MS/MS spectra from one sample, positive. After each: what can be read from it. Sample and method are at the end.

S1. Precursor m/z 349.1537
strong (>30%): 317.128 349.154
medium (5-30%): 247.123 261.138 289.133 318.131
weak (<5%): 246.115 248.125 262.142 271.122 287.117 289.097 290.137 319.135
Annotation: Ion formula C21H21N2O3+; adduct and structure open. (p = 0.99). Elutes at 828 s.
Chance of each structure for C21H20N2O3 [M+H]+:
15% COC(=O)C12CCC=C3CCC(=O)N(C=Cc4c1[nH]c1ccccc41)C32
4% CC=C1COC(OC)c2c1cc1n(c2=O)CCc2c-1[nH]c1ccccc21
3% CCC1=CN2CCc3c([nH]c4ccccc34)C2=CC1=C(C=O)C(=O)OC (in silico)
78% none of these
Fragment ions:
349.154 = C21H21N2O3+ (precursor)
317.128 = C20H17N2O2+ (CH4O lost)
289.133 = C19H17N2O+ (C2H4O2 lost)
261.138 = C18H17N2+ (C3H4O3 lost)
247.123 = C17H15N2+

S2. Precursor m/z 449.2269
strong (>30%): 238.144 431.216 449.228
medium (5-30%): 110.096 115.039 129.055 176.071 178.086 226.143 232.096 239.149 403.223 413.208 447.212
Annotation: Likely formula C23H32N2O7 ([M+H]+, ion C23H33N2O7+). (p = 0.97). Elutes at 829 s.
Fragment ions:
449.228 = C23H33N2O7+ (precursor)
431.216 = C23H31N2O6+ (H2O lost)
413.208 = C23H29N2O5+ (2 H2O lost)
403.223 = C22H31N2O5+ (CH2O2 lost)
238.144 = C13H20NO3+
232.096 = C13H14NO3+
226.143 = C12H20NO3+
178.086 = C10H12NO2+
176.071 = C10H10NO2+
129.055 = C6H9O3+
115.039 = C5H7O3+
110.096 = C7H12N+

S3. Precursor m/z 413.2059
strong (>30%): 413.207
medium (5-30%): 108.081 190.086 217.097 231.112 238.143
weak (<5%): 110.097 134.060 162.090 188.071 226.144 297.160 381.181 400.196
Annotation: Ion formula C23H29N2O5+; adduct and structure open. (p = 1.00) Possibly an in-source product of S2. Elutes at 831 s.
Fragment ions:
413.207 = C23H29N2O5+ (precursor)
381.181 = C22H25N2O4+ (CH4O lost)
297.160 = C18H21N2O2+
238.143 = C13H20NO3+
231.112 = C13H15N2O2+
226.144 = C12H20NO3+
217.097 = C12H13N2O2+
190.086 = C11H12NO2+
188.071 = C11H10NO2+
134.060 = C8H8NO+
110.097 = C7H12N+
108.081 = C7H10N+

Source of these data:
Sample origin: Mitragyna speciosa
Instrument: Q Exactive Plus
Method: positive mode, Q Exactive Plus
Material: leaf
Strain: red vein
Dataset: Mitragyna speciosa alkaloid fraction from MeOH crude extract
Keywords: Natural Product
